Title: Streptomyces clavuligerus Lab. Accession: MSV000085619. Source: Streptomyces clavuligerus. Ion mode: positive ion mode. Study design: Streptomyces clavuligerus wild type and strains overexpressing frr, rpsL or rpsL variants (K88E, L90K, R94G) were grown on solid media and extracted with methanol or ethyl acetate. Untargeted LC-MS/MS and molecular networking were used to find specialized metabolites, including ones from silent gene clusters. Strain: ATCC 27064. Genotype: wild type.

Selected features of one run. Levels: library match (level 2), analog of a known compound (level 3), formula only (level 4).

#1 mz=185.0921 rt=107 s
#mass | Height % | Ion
70.0658 | 1 | 
86.0970 | 2 | 
95.0608 | 23 | C5H7N2+
107.0607 | 1 | 
113.0712 | 5 | C5H9N2O+
125.0712 | 1 | 
137.0710 | 23 | C7H9N2O+
139.0502 | 17 | C6H7N2O2+
143.0815 | 5 | C6H11N2O2+
149.0710 | 17 | C8H9N2O+
155.0815 | 100 | C7H11N2O2+
157.0608 | 14 | C6H9N2O3+
167.0815 | 21 | C8H11N2O2+
185.0921 | 61 | precursor
Call: Composition C8H13N2O3+; not identified further.

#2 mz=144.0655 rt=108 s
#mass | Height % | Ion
70.0658 | 1 | 
71.0498 | 1 | 
72.0451 | 4 | 
73.0291 | 18 | C3H5O2+
74.0607 | 81 | C3H8NO+
80.0501 | 1 | 
81.0341 | 4 | C5H5O+
82.0657 | 6 | C5H8N+
83.0497 | 5 | C5H7O+
84.0450 | 3 | 
84.0814 | 7 | 
85.0290 | 1 | 
86.0606 | 100 | C4H8NO+
87.0446 | 13 | C4H7O2+
87.0639 | 2 | 
98.0605 | 2 | 
98.0969 | 2 | 
100.0220 | 2 | 
100.0761 | 9 | C5H10NO+
100.1125 | 9 | 
102.0552 | 2 | 
104.0710 | 21 | 
107.0001 | 1 | 
110.0603 | 9 | 
111.0444 | 3 | 
116.0056 | 5 | 
128.0707 | 32 | 
128.1070 | 2 | 
129.0548 | 2 | 
Call: Composition C6H10NO3+; not identified further.

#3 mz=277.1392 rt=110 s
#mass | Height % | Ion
70.0658 | 100 | C4H8N+
74.0607 | 4 | C3H8NO+
82.0657 | 6 | C5H8N+
84.0449 | 12 | C4H6NO+
84.0813 | 11 | C5H10N+
86.0606 | 74 | C4H8NO+
88.0398 | 9 | C3H6NO2+
96.0448 | 3 | 
98.0604 | 26 | C5H8NO+
102.0553 | 4 | 
104.0710 | 7 | C4H10NO2+
112.0760 | 50 | C6H10NO+
114.0552 | 19 | C5H8NO2+
116.0708 | 17 | C5H10NO2+
124.0757 | 2 | 
125.0711 | 2 | 
126.0553 | 2 | 
128.0707 | 50 | C6H10NO2+
130.0499 | 7 | C5H8NO3+
130.0864 | 2 | 
138.0549 | 4 | 
139.0584 | 5 | 
140.0707 | 2 | 
143.0812 | 2 | 
144.0655 | 6 | C6H10NO3+
148.0602 | 7 | C5H10NO4+
156.0656 | 2 | 
168.0657 | 2 | 
172.0967 | 32 | C8H14NO3+
186.0760 | 2 | 
199.1076 | 3 | 
203.1026 | 6 | C8H15N2O4+
214.1070 | 2 | 
231.1338 | 19 | C10H19N2O4+
259.1284 | 6 | C11H19N2O5+
277.1392 | 47 | precursor
Call: Likely formula C11H20N2O6 ([M+H]+, ion C11H21N2O6+).
Chance of each structure for C11H20N2O6 [M+H]+: 0.19 NCCCC(NC(CCCC(=O)O)C(=O)O)C(=O)O; 0.81 none of these

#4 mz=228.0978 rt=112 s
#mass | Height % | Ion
72.0814 | 1 | 
80.0501 | 3 | 
84.0814 | 13 | C5H10N+
85.0846 | 8 | 
98.0604 | 2 | 
99.0921 | 1 | 
108.0447 | 1 | 
110.0352 | 1 | 
112.0759 | 1 | 
127.0867 | 3 | 
133.0634 | 1 | 
134.0713 | 2 | 
136.0870 | 2 | 
137.0708 | 2 | 
149.0586 | 2 | 
164.0819 | 57 | C8H10N3O+
167.0689 | 2 | 
178.0610 | 2 | 
182.0924 | 4 | C8H12N3O2+
183.1493 | 2 | 
210.0873 | 100 | C9H12N3O3+
211.1441 | 8 | 
228.0980 | 32 | precursor
Call: Likely formula C9H13N3O4 ([M+H]+, ion C9H14N3O4+).

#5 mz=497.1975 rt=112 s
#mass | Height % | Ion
70.0658 | 1 | 
84.0449 | 15 | C4H6NO+
96.0448 | 8 | 
97.0288 | 2 | 
98.0604 | 6 | C5H8NO+
109.0287 | 2 | 
126.0551 | 38 | C6H8NO2+
127.0391 | 1 | 
138.0549 | 100 | C7H8NO2+
144.0655 | 15 | C6H10NO3+
168.0654 | 24 | C8H10NO3+
186.0760 | 22 | C8H12NO4+
204.0866 | 45 | C8H14NO5+ HexNAc oxonium
222.0971 | 3 | 
276.1077 | 6 | C11H18NO7+ from *C1C(CO)OC(O)C(NC(C)=O)C1OC(C)C(=O)O
Call: [M+H]+ of (NAG)(NAM)-None (C19H32N2O13); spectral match. CC(=O)NC1C(OC2C(CO)OC(O)C(NC(C)=O)C2OC(C)C(=O)O)OC(CO)C(O)C1O

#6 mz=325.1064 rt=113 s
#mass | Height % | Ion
70.0658 | 9 | C4H8N+
73.0113 | 3 | 
73.0290 | 7 | C3H5O2+
74.0065 | 15 | C2H4NS+
84.0449 | 3 | 
85.0290 | 3 | 
86.0606 | 7 | C4H8NO+
87.0446 | 20 | C4H7O2+
90.0555 | 5 | C3H8NO2+
96.0447 | 3 | 
101.0060 | 11 | C4H5OS+
110.0716 | 9 | 
114.0553 | 7 | C5H8NO2+
115.0393 | 7 | C5H7O3+
116.0709 | 21 | C5H10NO2+
118.0323 | 9 | C4H8NOS+
120.0116 | 11 | C3H6NO2S+
122.0273 | 2 | 
132.0656 | 16 | C5H10NO3+
140.0704 | 4 | 
142.0498 | 6 | C6H8NO3+
144.0478 | 9 | C6H10NOS+
145.0318 | 3 | 
146.0271 | 5 | C5H8NO2S+
147.0110 | 53 | C5H7O3S+
156.0768 | 4 | 
164.0374 | 11 | C5H10NO3S+
172.0426 | 8 | C7H10NO2S+
190.0532 | 52 | C7H12NO3S+
204.0867 | 35 | C8H14NO5+
210.0795 | 82 | C7H16NO4S+
218.0480 | 2 | 
219.0322 | 23 | C8H11O5S+
236.0587 | 100 | C8H14NO5S+
262.0742 | 47 | C10H16NO5S+
325.1067 | 59 | precursor
Call: Likely formula C11H20N2O7S ([M+H]+, ion C11H21N2O7S+). Likely class: Carboxylic acids and derivatives.

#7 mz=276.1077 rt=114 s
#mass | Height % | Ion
72.0815 | 2 | 
81.0341 | 2 | 
84.0450 | 8 | C4H6NO+
86.0970 | 3 | 
96.0448 | 11 | C5H6NO+
97.0288 | 3 | 
98.0605 | 8 | C5H8NO+
99.0445 | 1 | 
109.0287 | 4 | C6H5O2+
114.0551 | 1 | 
126.0551 | 21 | C6H8NO2+
127.0391 | 2 | 
131.0815 | 2 | 
138.0550 | 100 | C7H8NO2+
143.1179 | 5 | 
144.0655 | 22 | C6H10NO3+
159.0764 | 1 | 
168.0655 | 16 | C8H10NO3+
186.0761 | 10 | C8H12NO4+
276.1075 | 4 | precursor
Call: Composition C11H18NO7+; not identified further.

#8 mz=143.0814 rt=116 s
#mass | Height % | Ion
70.0658 | 2 | 
71.0134 | 3 | 
71.0498 | 8 | C4H7O+
74.0607 | 25 | C3H8NO+
81.0341 | 6 | C5H5O+
83.0133 | 14 | C4H3O2+
83.0497 | 3 | 
84.0449 | 2 | 
85.0289 | 12 | C4H5O2+
85.0484 | 2 | 
85.0765 | 1 | 
86.0322 | 3 | 
86.0606 | 100 | C4H8NO+
86.0968 | 2 | 
87.0080 | 2 | 
87.0445 | 1 | 
88.0479 | 1 | 
97.0289 | 4 | C5H5O2+
97.0766 | 2 | 
98.0606 | 1 | 
98.0969 | 2 | 
99.0445 | 33 | C5H7O2+
99.1001 | 16 | 
100.0761 | 5 | C5H10NO+
101.0237 | 4 | 
101.0713 | 3 | 
102.0553 | 2 | 
103.0587 | 3 | 
109.0285 | 2 | 
116.0709 | 5 | C5H10NO2+
121.9664 | 4 | 
122.0195 | 2 | 
127.0392 | 12 | 
127.0586 | 4 | 
128.0427 | 3 | 
128.0708 | 16 | 
Call: Composition C6H11N2O2+; not identified further.

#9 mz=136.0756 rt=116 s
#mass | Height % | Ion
91.0547 | 100 | C7H7+
107.0494 | 4 | C7H7O+
109.0650 | 2 | 
118.0653 | 4 | 
119.0493 | 45 | C8H7O+
136.0756 | 49 | precursor
Call: Composition C8H10NO+; not identified further.

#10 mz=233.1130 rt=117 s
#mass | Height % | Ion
70.0659 | 5 | C4H8N+
71.0499 | 7 | C4H7O+
72.0815 | 100 | C4H10N+
82.0657 | 4 | 
84.0450 | 13 | C4H6NO+
84.0813 | 5 | C5H10N+
86.0970 | 75 | C5H12N+
88.0398 | 43 | C3H6NO2+
88.0763 | 4 | C4H10NO+
98.0242 | 5 | C4H4NO2+
98.0605 | 8 | C5H8NO+
98.9846 | 36 | 
99.0445 | 15 | C5H7O2+
99.0921 | 10 | C5H11N2+
102.0554 | 4 | 
106.0867 | 9 | C4H12NO2+
110.0239 | 6 | C5H4NO2+
114.0552 | 3 | 
116.0709 | 10 | C5H10NO2+
117.0548 | 4 | 
118.0866 | 48 | C5H12NO2+
120.0658 | 4 | 
127.0868 | 26 | C6H11N2O+
128.0706 | 4 | C6H10NO2+
135.0653 | 4 | 
141.1021 | 3 | 
142.0864 | 12 | C7H12NO2+
144.0656 | 14 | C6H10NO3+
152.0706 | 33 | C8H10NO2+
169.0965 | 8 | C8H13N2O2+
170.0813 | 6 | C8H12NO3+
173.0922 | 16 | C7H13N2O3+
187.1078 | 46 | C8H15N2O3+
198.0762 | 19 | C9H12NO4+
215.1026 | 8 | C9H15N2O4+
233.1095 | 11 | 
Call: Likely formula C9H16N2O5 ([M+H]+, ion C9H17N2O5+).
Chance of each structure for C9H16N2O5 [M+H]+: 0.18 Aspartyl-Valine, CC(C)C(NC(=O)C(N)CC(=O)O)C(=O)O; 0.82 none of these

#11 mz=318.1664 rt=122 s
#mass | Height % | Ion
70.0659 | 13 | C4H8N+
72.0815 | 100 | C4H10N+
74.0607 | 2 | 
84.0450 | 19 | C4H6NO+
84.0814 | 9 | C5H10N+
86.0970 | 36 | C5H12N+
87.1003 | 3 | 
90.0555 | 15 | C3H8NO2+
102.0554 | 20 | C4H8NO2+
116.0709 | 13 | C5H10NO2+
120.0447 | 2 | 
130.0500 | 5 | C5H8NO3+
130.0863 | 5 | C6H12NO2+
136.0758 | 4 | 
137.0459 | 12 | 
138.0550 | 4 | C7H8NO2+
147.0764 | 4 | C5H11N2O3+
148.0801 | 2 | 
155.0814 | 5 | C7H11N2O2+
156.1022 | 4 | C8H14NO2+
158.0926 | 8 | C6H12N3O2+
165.0547 | 3 | 
175.1080 | 2 | 
182.0813 | 4 | 
183.1128 | 4 | 
187.0715 | 11 | C7H11N2O4+
201.0871 | 30 | C8H13N2O4+
201.1234 | 43 | C9H17N2O3+
204.0991 | 2 | 
205.0818 | 2 | 
205.1009 | 3 | 
215.1390 | 8 | C10H19N2O3+
219.0977 | 5 | C8H15N2O5+
229.1183 | 38 | C10H17N2O4+
243.1339 | 6 | C11H19N2O4+
318.1670 | 4 | precursor
Call: Likely formula C13H23N3O6 ([M+H]+, ion C13H24N3O6+).

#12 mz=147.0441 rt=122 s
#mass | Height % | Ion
84.0449 | 2 | 
84.0813 | 3 | 
86.0606 | 8 | 
91.0547 | 28 | C7H7+
101.1158 | 2 | 
103.0546 | 7 | C8H7+
119.0493 | 100 | C8H7O+
147.0440 | 24 | precursor
Call: Composition C9H7O2+; not identified further.

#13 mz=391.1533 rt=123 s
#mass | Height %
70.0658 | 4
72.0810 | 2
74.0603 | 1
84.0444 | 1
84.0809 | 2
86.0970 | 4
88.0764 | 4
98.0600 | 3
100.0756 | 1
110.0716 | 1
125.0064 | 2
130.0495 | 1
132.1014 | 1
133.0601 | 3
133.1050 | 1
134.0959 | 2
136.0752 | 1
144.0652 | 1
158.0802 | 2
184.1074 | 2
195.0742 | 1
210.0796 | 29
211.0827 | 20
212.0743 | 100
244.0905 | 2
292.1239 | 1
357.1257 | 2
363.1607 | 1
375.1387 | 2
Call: Unknown.

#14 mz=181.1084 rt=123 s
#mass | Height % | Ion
70.0658 | 1 | 
84.9602 | 1 | 
97.0765 | 19 | C5H9N2+
98.0717 | 5 | C4H8N3+
110.0716 | 10 | C5H8N3+
112.0872 | 1 | 
121.0762 | 6 | C7H9N2+
122.0603 | 3 | 
122.0715 | 3 | 
124.0746 | 1 | 
126.0901 | 8 | 
127.0980 | 1 | 
139.0978 | 100 | C6H11N4+
152.0818 | 3 | 
153.0769 | 2 | 
163.0979 | 8 | C8H11N4+
164.0819 | 2 | 
181.1088 | 54 | precursor
Call: Composition C8H13N4O+; not identified further.

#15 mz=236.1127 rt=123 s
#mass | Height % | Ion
70.0658 | 1 | 
81.0341 | 2 | 
84.0450 | 8 | C4H6NO+
96.0448 | 10 | C5H6NO+
97.0288 | 3 | 
98.0605 | 7 | 
99.0443 | 1 | 
109.0287 | 4 | 
126.0551 | 22 | C6H8NO2+
127.0392 | 2 | 
138.0550 | 100 | C7H8NO2+
144.0655 | 24 | C6H10NO3+
168.0655 | 21 | C8H10NO3+
186.0761 | 14 | C8H12NO4+
192.0878 | 1 | 
204.0866 | 12 | C8H14NO5+ HexNAc oxonium
Call: C9H17NO6, seen as [M+H]+. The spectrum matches Methyl 2-acetamido-2-deoxy-beta-D-glucopyranoside, COC1OC(CO)C(O)C(O)C1NC(C)=O (MSI level 2).

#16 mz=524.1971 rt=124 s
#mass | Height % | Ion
91.0547 | 6 | C7H7+
95.0496 | 3 | 
119.0494 | 15 | C8H7O+
123.0442 | 23 | C7H7O2+
136.0757 | 82 | 
147.0440 | 14 | C9H7O2+
165.0546 | 71 | C9H9O3+
182.0812 | 100 | C9H12NO3+
Call: The ion is best explained as C21H34NO14+.

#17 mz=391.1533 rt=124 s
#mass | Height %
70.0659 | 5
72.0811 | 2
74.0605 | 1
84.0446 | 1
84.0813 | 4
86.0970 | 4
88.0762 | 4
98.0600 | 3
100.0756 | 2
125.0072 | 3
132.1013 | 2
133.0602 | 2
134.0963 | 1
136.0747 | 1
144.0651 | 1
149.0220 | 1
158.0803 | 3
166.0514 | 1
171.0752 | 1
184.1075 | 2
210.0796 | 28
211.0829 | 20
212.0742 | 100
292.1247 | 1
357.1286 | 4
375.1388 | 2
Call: No annotation.

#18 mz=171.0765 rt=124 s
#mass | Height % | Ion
70.0658 | 100 | C4H8N+
72.0815 | 3 | 
74.0608 | 3 | 
81.0453 | 5 | C4H5N2+
84.0450 | 31 | C4H6NO+
84.0813 | 3 | 
85.0292 | 1 | 
85.0401 | 1 | 
86.0606 | 10 | C4H8NO+
86.0970 | 23 | 
87.0558 | 1 | 
87.0637 | 2 | 
88.0398 | 1 | 
98.9846 | 10 | 
99.0555 | 1 | 
100.0397 | 1 | 
100.0762 | 3 | 
101.0712 | 2 | 
102.0554 | 8 | C4H8NO2+
110.0968 | 1 | 
112.0760 | 2 | 
113.0710 | 2 | 
114.0552 | 5 | C5H8NO2+
116.0709 | 3 | 
117.0661 | 2 | 
127.0504 | 12 | C5H7N2O2+
127.0864 | 3 | 
128.0708 | 3 | 
128.1071 | 3 | 
130.0500 | 19 | C5H8NO3+
131.0816 | 3 | 
132.1019 | 3 | 
145.0607 | 2 | 
155.0811 | 2 | 
156.0650 | 1 | 
156.1018 | 2 | 
Call: Composition C7H11N2O3+; not identified further.
